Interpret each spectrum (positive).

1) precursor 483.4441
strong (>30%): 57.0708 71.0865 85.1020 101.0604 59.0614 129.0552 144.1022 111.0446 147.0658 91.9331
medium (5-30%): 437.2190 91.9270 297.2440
Peaks explained: 71.0865 C5H11+, 57.0708 C4H9+. Ion C30H59O4+, likely [M+H]+ of C30H58O4; structure open. Class: Fatty Acyls. Elutes at 5.4 min.
Structure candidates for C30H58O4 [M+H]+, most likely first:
bis(10-methylundecyl) hexanedioate, CC(C)CCCCCCCCCOC(=O)CCCCC(=O)OCCCCCCCCCC(C)C (0.24)
didodecyl hexanedioate, CCCCCCCCCCCCOC(=O)CCCCC(=O)OCCCCCCCCCCCC (0.09)
bis(2-ethyldecyl) hexanedioate, CCCCCCCCC(CC)COC(=O)CCCCC(=O)OCC(CC)CCCCCCCC (0.05)
bis(2-butyloctyl) hexanedioate, CCCCCCC(CCCC)COC(=O)CCCCC(=O)OCC(CCCC)CCCCCC (0.04)
not listed (0.58)

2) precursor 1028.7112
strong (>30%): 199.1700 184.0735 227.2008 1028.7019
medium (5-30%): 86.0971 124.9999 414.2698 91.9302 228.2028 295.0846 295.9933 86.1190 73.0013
No annotation. Elutes at 5.5 min.

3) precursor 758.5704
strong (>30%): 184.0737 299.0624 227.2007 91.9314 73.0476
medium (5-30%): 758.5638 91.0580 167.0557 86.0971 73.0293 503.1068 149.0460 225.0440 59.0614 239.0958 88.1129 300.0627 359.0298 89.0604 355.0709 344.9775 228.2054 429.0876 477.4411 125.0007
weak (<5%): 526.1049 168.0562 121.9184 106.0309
Main product ions: 227.2007 C14H27O2+, 86.0971 C5H12N+, 73.0293 C3H5O2+. [M+H]+ of PC 34:2, C42H80NO8P (rule-based lipid annotation). Elutes at 5.5 min.

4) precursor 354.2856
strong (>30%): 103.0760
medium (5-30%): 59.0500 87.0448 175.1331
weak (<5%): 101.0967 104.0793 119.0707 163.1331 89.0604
Fragments: 103.0760 C5H11O2+, 59.0500 C3H7O+. Ion C17H40NO6+, likely [M+NH4]+ of C17H36O6; structure open. Class: Organooxygen compounds. Elutes at 5.4 min.
Structure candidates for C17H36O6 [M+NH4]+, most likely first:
CCCCOCCOCCOCOCCOCCOCCCC (0.42)
not listed (0.58)

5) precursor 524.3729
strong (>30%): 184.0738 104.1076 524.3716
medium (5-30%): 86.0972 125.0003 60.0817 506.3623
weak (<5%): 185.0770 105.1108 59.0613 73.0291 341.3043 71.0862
LPC 18:0, C26H54NO7P, [M+H]+; lysophosphatidylcholine by its class-specific fragments. Branching and the place of the chain on the backbone are not determined. Elutes at 5.5 min.

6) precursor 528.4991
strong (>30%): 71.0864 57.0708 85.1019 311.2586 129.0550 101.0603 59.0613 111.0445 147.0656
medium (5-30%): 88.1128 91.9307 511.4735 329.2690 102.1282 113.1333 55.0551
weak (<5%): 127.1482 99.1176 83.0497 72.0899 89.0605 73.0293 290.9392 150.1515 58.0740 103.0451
Assigned ions: 129.0550 C6H9O3+, 85.1019 C6H13+, 71.0864 C5H11+, 57.0708 C4H9+. Ion formula C32H66NO4+; adduct and structure open. Class: Fatty Acyls. Elutes at 5.4 min.

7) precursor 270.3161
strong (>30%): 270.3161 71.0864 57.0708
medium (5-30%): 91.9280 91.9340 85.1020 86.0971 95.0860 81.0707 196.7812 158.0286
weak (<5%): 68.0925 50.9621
Peaks explained: 86.0971 C5H12N+, 85.1020 C6H13+, 71.0864 C5H11+, 57.0708 C4H9+. Ion formula C18H40N+; adduct and structure open. Class: Organonitrogen compounds. Elutes at 5.5 min.

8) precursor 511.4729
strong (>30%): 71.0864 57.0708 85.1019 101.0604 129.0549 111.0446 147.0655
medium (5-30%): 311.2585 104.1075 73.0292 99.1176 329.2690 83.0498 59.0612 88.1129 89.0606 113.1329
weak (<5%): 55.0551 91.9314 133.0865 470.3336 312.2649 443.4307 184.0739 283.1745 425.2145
Peaks explained: 129.0549 C6H9O3+, 111.0446 C6H7O2+, 101.0604 C5H9O2+, 85.1019 C6H13+, 71.0864 C5H11+, 57.0708 C4H9+. Ion formula C32H63O4+; adduct and structure open. Class: Fatty Acyls. Elutes at 5.5 min.

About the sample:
Organism: Homo sapiens
Instrument: Q-Exactive
Preparation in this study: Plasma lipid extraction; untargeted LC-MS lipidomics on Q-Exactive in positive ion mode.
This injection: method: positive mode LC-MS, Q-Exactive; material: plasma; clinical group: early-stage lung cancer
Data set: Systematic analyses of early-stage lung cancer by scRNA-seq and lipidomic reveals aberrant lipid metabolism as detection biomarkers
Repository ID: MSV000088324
